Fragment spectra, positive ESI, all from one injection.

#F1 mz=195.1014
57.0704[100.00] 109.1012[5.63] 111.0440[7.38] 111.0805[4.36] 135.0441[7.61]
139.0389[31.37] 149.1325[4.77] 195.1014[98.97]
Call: C11H15O3+; most likely C11H14O3 as [M+H]+. No structure assigned. (p = 0.91). tR 2.3 min.
Annotated peaks: m/z 57.0704 C4H9+; m/z 109.1012 C8H13+; m/z 111.0440 C6H7O2+; m/z 111.0805 C7H11O+; m/z 135.0441 C8H7O2+; m/z 139.0389 C7H7O3+; m/z 195.1014 C11H15O3+ precursor

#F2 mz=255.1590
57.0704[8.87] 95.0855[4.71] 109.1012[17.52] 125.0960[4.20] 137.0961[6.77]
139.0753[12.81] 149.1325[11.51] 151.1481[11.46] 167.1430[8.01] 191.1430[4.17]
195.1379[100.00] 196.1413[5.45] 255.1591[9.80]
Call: Ion formula C14H23O4+; adduct and structure open. (p = 0.99). tR 2.3 min.
Annotated peaks: m/z 57.0704 C4H9+; m/z 95.0855 C7H11+; m/z 109.1012 C8H13+; m/z 125.0960 C8H13O+; m/z 137.0961 C9H13O+; m/z 139.0753 C8H11O2+; m/z 149.1325 C11H17+; m/z 151.1481 C11H19+; m/z 167.1430 C11H19O+; m/z 191.1430 C13H19O+; m/z 195.1379 C12H19O2+; m/z 255.1591 C14H23O4+ precursor

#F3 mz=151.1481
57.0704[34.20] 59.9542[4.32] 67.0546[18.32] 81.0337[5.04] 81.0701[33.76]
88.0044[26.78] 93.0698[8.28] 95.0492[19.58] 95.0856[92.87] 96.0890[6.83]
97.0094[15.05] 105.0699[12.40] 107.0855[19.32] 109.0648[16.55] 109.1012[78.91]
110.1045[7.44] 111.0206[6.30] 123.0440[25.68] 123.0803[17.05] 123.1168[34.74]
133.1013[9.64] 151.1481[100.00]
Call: Ion formula C11H19+; adduct and structure open. (p = 1.00). tR 2.3 min.
Annotated peaks: m/z 57.0704 C4H9+; m/z 67.0546 C5H7+; m/z 81.0701 C6H9+; m/z 93.0698 C7H9+; m/z 95.0856 C7H11+; m/z 107.0855 C8H11+; m/z 109.1012 C8H13+; m/z 123.1168 C9H15+; m/z 151.1481 C11H19+ precursor

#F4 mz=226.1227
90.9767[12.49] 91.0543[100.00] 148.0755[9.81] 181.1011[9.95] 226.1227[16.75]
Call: Ion formula C15H16NO+; adduct and structure open. (p = 1.00). tR 2.4 min.
Annotated peaks: m/z 91.0543 C7H7+; m/z 148.0755 C9H10NO+; m/z 181.1011 C14H13+; m/z 226.1227 C15H16NO+ precursor

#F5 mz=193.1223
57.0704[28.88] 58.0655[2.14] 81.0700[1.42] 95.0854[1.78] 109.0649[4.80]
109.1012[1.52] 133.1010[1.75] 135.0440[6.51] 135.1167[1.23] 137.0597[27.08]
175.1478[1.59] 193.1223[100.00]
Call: C12H17O2+; most likely C12H16O2 as [M+H]+. No structure assigned. (p = 0.94). tR 2.4 min.
Candidates for C12H16O2 [M+H]+, with the chance of each: 3-tert-butyl-4-methoxybenzaldehyde, COc1ccc(C=O)cc1C(C)(C)C: 0.10; 5-tert-butyl-2-methoxybenzaldehyde, COc1ccc(C(C)(C)C)cc1C=O: 0.05; not listed: 0.85
Annotated peaks: m/z 57.0704 C4H9+; m/z 81.0700 C6H9+; m/z 95.0854 C7H11+; m/z 109.0649 C7H9O+; m/z 109.1012 C8H13+; m/z 133.1010 C10H13+; m/z 135.0440 C8H7O2+; m/z 135.1167 C10H15+; m/z 137.0597 C8H9O2+; m/z 193.1223 C12H17O2+ precursor

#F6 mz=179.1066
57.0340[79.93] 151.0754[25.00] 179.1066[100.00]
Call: Ion formula C11H15O2+; adduct and structure open. (p = 1.00). tR 2.4 min.
Annotated peaks: m/z 57.0340 C3H5O+; m/z 151.0754 C9H11O2+; m/z 179.1066 C11H15O2+ precursor

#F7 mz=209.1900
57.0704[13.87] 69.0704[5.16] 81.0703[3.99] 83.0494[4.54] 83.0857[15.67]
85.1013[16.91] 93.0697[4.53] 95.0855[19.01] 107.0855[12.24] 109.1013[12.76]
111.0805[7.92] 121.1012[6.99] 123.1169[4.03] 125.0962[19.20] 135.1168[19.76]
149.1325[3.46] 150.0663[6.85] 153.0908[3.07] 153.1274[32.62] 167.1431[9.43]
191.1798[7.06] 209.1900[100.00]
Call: Ion formula C14H25O+; adduct and structure open. (p = 1.00). tR 2.4 min.
Candidates for C14H26O2 [M+H-H2O]+, with the chance of each: 2,4,7,9-Tetramethyl-5-decyne-4,7-diol, CC(C)CC(C)(O)C#CC(C)(O)CC(C)C: 0.30; not listed: 0.70
Annotated peaks: m/z 57.0704 C4H9+; m/z 69.0704 C5H9+; m/z 81.0703 C6H9+; m/z 83.0494 C5H7O+; m/z 83.0857 C6H11+; m/z 85.1013 C6H13+; m/z 93.0697 C7H9+; m/z 95.0855 C7H11+; m/z 107.0855 C8H11+; m/z 109.1013 C8H13+; m/z 111.0805 C7H11O+; m/z 121.1012 C9H13+; m/z 123.1169 C9H15+; m/z 125.0962 C8H13O+; m/z 135.1168 C10H15+; m/z 149.1325 C11H17+; m/z 153.1274 C10H17O+; m/z 167.1431 C11H19O+; m/z 191.1798 C14H23+; m/z 209.1900 C14H25O+ precursor

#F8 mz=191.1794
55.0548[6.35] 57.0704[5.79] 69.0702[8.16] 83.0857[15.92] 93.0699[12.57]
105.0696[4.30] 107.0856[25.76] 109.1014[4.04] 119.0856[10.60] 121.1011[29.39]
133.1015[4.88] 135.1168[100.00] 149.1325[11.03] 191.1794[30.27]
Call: Ion formula C14H23+; adduct and structure open. (p = 1.00). tR 2.4 min.
Annotated peaks: m/z 55.0548 C4H7+; m/z 57.0704 C4H9+; m/z 69.0702 C5H9+; m/z 83.0857 C6H11+; m/z 93.0699 C7H9+; m/z 105.0696 C8H9+; m/z 107.0856 C8H11+; m/z 109.1014 C8H13+; m/z 119.0856 C9H11+; m/z 121.1011 C9H13+; m/z 133.1015 C10H13+; m/z 135.1168 C10H15+; m/z 149.1325 C11H17+; m/z 191.1794 C14H23+ precursor

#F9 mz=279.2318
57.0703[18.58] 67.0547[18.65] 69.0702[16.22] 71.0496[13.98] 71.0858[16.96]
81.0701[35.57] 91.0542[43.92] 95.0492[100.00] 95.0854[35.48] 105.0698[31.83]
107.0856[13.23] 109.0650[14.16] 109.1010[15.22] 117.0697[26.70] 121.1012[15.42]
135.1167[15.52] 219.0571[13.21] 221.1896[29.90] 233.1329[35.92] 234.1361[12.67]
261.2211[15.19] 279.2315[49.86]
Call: Ion formula C18H31O2+; adduct and structure open. (p = 0.98). tR 2.4 min.
Annotated peaks: m/z 57.0703 C4H9+; m/z 67.0547 C5H7+; m/z 69.0702 C5H9+; m/z 71.0496 C4H7O+; m/z 71.0858 C5H11+; m/z 81.0701 C6H9+; m/z 91.0542 C7H7+; m/z 95.0492 C6H7O+; m/z 95.0854 C7H11+; m/z 105.0698 C8H9+; m/z 107.0856 C8H11+; m/z 109.0650 C7H9O+; m/z 109.1010 C8H13+; m/z 117.0697 C9H9+; m/z 121.1012 C9H13+; m/z 135.1167 C10H15+; m/z 221.1896 C15H25O+; m/z 261.2211 C18H29O+; m/z 279.2315 C18H31O2+ precursor

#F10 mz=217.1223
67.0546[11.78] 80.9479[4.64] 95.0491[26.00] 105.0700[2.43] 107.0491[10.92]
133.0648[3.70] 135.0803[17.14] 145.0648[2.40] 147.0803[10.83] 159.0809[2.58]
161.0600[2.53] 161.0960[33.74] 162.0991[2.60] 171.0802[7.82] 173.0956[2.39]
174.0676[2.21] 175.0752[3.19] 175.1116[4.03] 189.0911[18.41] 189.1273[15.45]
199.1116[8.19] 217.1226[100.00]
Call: Ion formula C14H17O2+; adduct and structure open. (p = 0.99). tR 2.4 min.
Annotated peaks: m/z 67.0546 C5H7+; m/z 95.0491 C6H7O+; m/z 105.0700 C8H9+; m/z 107.0491 C7H7O+; m/z 133.0648 C9H9O+; m/z 135.0803 C9H11O+; m/z 145.0648 C10H9O+; m/z 147.0803 C10H11O+; m/z 159.0809 C11H11O+; m/z 161.0600 C10H9O2+; m/z 161.0960 C11H13O+; m/z 171.0802 C12H11O+; m/z 173.0956 C12H13O+; m/z 175.0752 C11H11O2+; m/z 175.1116 C12H15O+; m/z 189.0911 C12H13O2+; m/z 189.1273 C13H17O+; m/z 199.1116 C14H15O+; m/z 217.1226 C14H17O2+ precursor

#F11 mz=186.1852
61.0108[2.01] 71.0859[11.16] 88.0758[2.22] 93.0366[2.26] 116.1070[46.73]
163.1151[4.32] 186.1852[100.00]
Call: C11H24NO+; most likely C11H23NO as [M+H]+. No structure assigned. (p = 0.98). tR 2.5 min.
Candidates for C11H23NO [M+H]+, with the chance of each: CCC(C)CNC(=O)C(C)C(C)C (in silico): 0.14; 3-methyl-N-(2-methylbutyl)pentanamide, CCC(C)CNC(=O)CC(C)CC: 0.04; not listed: 0.82
Annotated peaks: m/z 71.0859 C5H11+; m/z 88.0758 C4H10NO+; m/z 116.1070 C6H14NO+; m/z 186.1852 C11H24NO+ precursor

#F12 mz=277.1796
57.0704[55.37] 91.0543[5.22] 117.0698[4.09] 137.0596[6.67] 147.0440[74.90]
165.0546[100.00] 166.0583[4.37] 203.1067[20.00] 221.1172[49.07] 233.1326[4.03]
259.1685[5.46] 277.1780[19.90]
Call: Ion formula C17H25O3+; adduct and structure open. Class: Cinnamic acids and derivatives. (p = 1.00). tR 2.5 min.
Annotated peaks: m/z 57.0704 C4H9+; m/z 91.0543 C7H7+; m/z 117.0698 C9H9+; m/z 137.0596 C8H9O2+; m/z 147.0440 C9H7O2+; m/z 165.0546 C9H9O3+; m/z 203.1067 C13H15O2+; m/z 221.1172 C13H17O3+; m/z 259.1685 C17H23O2+; m/z 277.1780 C17H25O3+ precursor

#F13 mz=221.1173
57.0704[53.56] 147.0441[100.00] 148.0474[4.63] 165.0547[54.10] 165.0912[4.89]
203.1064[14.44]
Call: Ion formula C13H17O3+; adduct and structure open. (p = 1.00). tR 2.5 min.
Annotated peaks: m/z 57.0704 C4H9+; m/z 147.0441 C9H7O2+; m/z 165.0547 C9H9O3+; m/z 165.0912 C10H13O2+; m/z 203.1064 C13H15O2+

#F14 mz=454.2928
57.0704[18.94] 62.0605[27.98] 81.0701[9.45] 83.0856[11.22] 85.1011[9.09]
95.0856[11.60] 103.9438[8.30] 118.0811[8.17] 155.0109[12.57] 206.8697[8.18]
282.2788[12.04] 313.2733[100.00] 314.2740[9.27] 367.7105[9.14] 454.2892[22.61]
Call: LPE 16:0, C21H44NO7P, [M+H]+; lysophosphatidylethanolamine by its class-specific fragments. Branching and the place of the chain on the backbone are not determined. tR 2.5 min.
Annotated peaks: m/z 57.0704 C4H9+; m/z 62.0605 C2H8NO+; m/z 81.0701 C6H9+; m/z 83.0856 C6H11+; m/z 85.1011 C6H13+; m/z 95.0856 C7H11+; m/z 155.0109 C3H8O5P+; m/z 282.2788 C18H36NO+; m/z 313.2733 C19H37O3+; m/z 454.2892 C21H45NO7P+ precursor

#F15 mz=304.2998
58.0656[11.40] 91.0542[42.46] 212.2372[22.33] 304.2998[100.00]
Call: Ion formula C21H38N+; adduct and structure open. (p = 1.00). tR 2.6 min.
Annotated peaks: m/z 58.0656 C3H8N+; m/z 91.0542 C7H7+; m/z 212.2372 C14H30N+; m/z 304.2998 C21H38N+ precursor

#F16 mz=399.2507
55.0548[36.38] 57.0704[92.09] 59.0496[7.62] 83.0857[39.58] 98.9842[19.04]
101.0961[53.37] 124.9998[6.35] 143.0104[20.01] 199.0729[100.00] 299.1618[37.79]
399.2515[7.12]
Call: Best structure, with high confidence: Tri(butoxyethyl)phosphate, CCCCOCCOP(=O)(OCCOCCCC)OCCOCCCC (C18H39O7P, [M+H]+). Class: Organic phosphoric acids and derivatives. (p = 0.97). tR 2.6 min.
Candidates for C18H39O7P [M+H]+, with the chance of each: Tri(butoxyethyl)phosphate, CCCCOCCOP(=O)(OCCOCCCC)OCCOCCCC: 0.97; not listed: 0.03
Annotated peaks: m/z 55.0548 C4H7+; m/z 57.0704 C4H9+ from *CCCC; m/z 59.0496 C3H7O+; m/z 83.0857 C6H11+; m/z 98.9842 H4O4P+; m/z 101.0961 C6H13O+ from *CCOCCCC; m/z 124.9998 C2H6O4P+; m/z 143.0104 C2H8O5P+; m/z 199.0729 C6H16O5P+; m/z 299.1618 C12H28O6P+ from *OP(=O)(OCCOCCCC)OCCOCCCC; m/z 399.2515 C18H40O7P+ precursor

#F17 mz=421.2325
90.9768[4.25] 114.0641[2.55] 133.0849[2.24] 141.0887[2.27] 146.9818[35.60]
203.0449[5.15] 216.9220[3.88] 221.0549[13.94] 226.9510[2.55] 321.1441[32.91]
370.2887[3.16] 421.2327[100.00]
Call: C18H39NaO7P+; most likely C18H39O7P as [M+Na]+. No structure assigned. (p = 0.99). tR 2.6 min.
Candidates for C18H39O7P [M+Na]+, with the chance of each: Tri(butoxyethyl)phosphate, CCCCOCCOP(=O)(OCCOCCCC)OCCOCCCC: 0.17; not listed: 0.83
Annotated peaks: m/z 141.0887 C6H14NaO2+; m/z 146.9818 C2H5NaO4P+; m/z 203.0449 C6H13NaO4P+; m/z 221.0549 C6H15NaO5P+; m/z 321.1441 C12H27NaO6P+; m/z 421.2327 C18H39NaO7P+ precursor

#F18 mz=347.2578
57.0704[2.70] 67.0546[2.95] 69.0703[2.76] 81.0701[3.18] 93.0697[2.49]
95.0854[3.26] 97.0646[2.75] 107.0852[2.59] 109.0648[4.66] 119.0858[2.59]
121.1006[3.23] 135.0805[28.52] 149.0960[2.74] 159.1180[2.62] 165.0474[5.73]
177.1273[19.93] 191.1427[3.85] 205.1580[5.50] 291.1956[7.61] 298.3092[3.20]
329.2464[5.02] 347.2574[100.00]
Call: Ion formula C22H35O3+; adduct and structure open. (p = 0.99). tR 2.6 min.
Annotated peaks: m/z 57.0704 C4H9+; m/z 67.0546 C5H7+; m/z 69.0703 C5H9+; m/z 81.0701 C6H9+; m/z 93.0697 C7H9+; m/z 95.0854 C7H11+; m/z 97.0646 C6H9O+; m/z 107.0852 C8H11+; m/z 109.0648 C7H9O+; m/z 119.0858 C9H11+; m/z 121.1006 C9H13+; m/z 135.0805 C9H11O+; m/z 149.0960 C10H13O+; m/z 177.1273 C12H17O+; m/z 191.1427 C13H19O+; m/z 205.1580 C14H21O+; m/z 291.1956 C18H27O3+; m/z 347.2574 C22H35O3+ precursor

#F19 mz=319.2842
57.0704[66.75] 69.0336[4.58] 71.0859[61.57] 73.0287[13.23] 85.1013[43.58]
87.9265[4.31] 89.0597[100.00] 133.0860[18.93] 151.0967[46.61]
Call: Putatively Triethylene Glycol Monododecyl Ether (C18H38O4, [M+H]+): CCCCCCCCCCCCOCCOCCOCCO Chain isomers are possible. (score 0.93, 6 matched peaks). tR 2.7 min.
Annotated peaks: m/z 57.0704 C4H9+; m/z 71.0859 C5H11+; m/z 85.1013 C6H13+; m/z 151.0967 C6H15O4+

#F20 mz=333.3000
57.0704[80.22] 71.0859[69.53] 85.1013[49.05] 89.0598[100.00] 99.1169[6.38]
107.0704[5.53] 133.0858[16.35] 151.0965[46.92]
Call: Ion formula C19H41O4+; adduct and structure open. Class: Organooxygen compounds. (p = 1.00). tR 2.7 min.
Annotated peaks: m/z 57.0704 C4H9+; m/z 71.0859 C5H11+; m/z 85.1013 C6H13+; m/z 99.1169 C7H15+; m/z 107.0704 C4H11O3+; m/z 151.0965 C6H15O4+

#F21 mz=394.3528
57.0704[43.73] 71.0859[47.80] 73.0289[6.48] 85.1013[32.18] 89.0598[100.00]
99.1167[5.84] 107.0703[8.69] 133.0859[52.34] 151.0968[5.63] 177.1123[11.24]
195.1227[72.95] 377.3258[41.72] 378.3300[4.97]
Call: C21H48NO5+; most likely C21H44O5 as [M+NH4]+. No structure assigned. (p = 0.99). tR 2.7 min.
Candidates for C21H44O5 [M+NH4]+, with the chance of each: 2-[2-[2-(2-tridecoxyethoxy)ethoxy]ethoxy]ethanol, CCCCCCCCCCCCCOCCOCCOCCOCCO: 0.30; 2-[2-[2-[2-(11-methyldodecoxy)ethoxy]ethoxy]ethoxy]ethanol, CC(C)CCCCCCCCCCOCCOCCOCCOCCO: 0.05; not listed: 0.65
Annotated peaks: m/z 57.0704 C4H9+; m/z 71.0859 C5H11+; m/z 73.0289 C3H5O2+; m/z 85.1013 C6H13+; m/z 99.1167 C7H15+; m/z 107.0703 C4H11O3+; m/z 151.0968 C6H15O4+; m/z 195.1227 C8H19O5+; m/z 377.3258 C21H45O5+

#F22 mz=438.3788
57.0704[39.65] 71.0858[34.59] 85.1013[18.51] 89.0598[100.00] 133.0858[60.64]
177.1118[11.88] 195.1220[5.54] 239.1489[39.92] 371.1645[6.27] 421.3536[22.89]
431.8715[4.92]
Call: C23H52NO6+; most likely C23H48O6 as [M+NH4]+. No structure assigned. Class: Organooxygen compounds. (p = 0.98). tR 2.7 min.
Candidates for C23H48O6 [M+NH4]+, with the chance of each: 2-[2-[2-[2-(2-tridecoxyethoxy)ethoxy]ethoxy]ethoxy]ethanol, CCCCCCCCCCCCCOCCOCCOCCOCCOCCO: 0.30; not listed: 0.70
Annotated peaks: m/z 57.0704 C4H9+; m/z 71.0858 C5H11+; m/z 85.1013 C6H13+; m/z 195.1220 C8H19O5+; m/z 239.1489 C10H23O6+; m/z 421.3536 C23H49O6+

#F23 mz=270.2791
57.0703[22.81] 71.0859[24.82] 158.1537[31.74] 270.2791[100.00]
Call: C17H36NO+; most likely C17H35NO as [M+H]+. No structure assigned. (p = 0.97). tR 2.8 min.
Candidates for C17H35NO [M+H]+, with the chance of each: N,N-bis(2-ethylhexyl)formamide, CCCCC(CC)CN(C=O)CC(CC)CCCC: 0.15; N,N-dioctylformamide, CCCCCCCCN(C=O)CCCCCCCC: 0.06; N-octylnonanamide, CCCCCCCCNC(=O)CCCCCCCC: 0.04; not listed: 0.75
Annotated peaks: m/z 57.0703 C4H9+; m/z 71.0859 C5H11+; m/z 158.1537 C9H20NO+; m/z 270.2791 C17H36NO+ precursor

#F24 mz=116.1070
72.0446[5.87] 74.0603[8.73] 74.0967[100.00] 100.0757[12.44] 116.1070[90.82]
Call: Ion formula C6H14NO+; adduct and structure open. (p = 1.00). tR 3.1 min.
Annotated peaks: m/z 72.0446 C3H6NO+; m/z 74.0603 C3H8NO+; m/z 74.0967 C4H12N+; m/z 100.0757 C5H10NO+; m/z 116.1070 C6H14NO+ precursor

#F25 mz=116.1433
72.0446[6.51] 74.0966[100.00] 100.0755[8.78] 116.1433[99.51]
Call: C7H18N+; most likely C7H17N as [M+H]+. No structure assigned. (p = 0.95). tR 3.2 min.
Annotated peaks: m/z 74.0966 C4H12N+; m/z 116.1433 C7H18N+ precursor

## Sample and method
Acquired on: Q Exactive
Study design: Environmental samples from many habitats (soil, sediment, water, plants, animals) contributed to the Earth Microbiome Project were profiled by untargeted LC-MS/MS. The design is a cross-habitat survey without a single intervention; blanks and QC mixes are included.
Run details: method: C18 reversed-phase, positive mode, Q Exactive DDA; run type: blank
Project: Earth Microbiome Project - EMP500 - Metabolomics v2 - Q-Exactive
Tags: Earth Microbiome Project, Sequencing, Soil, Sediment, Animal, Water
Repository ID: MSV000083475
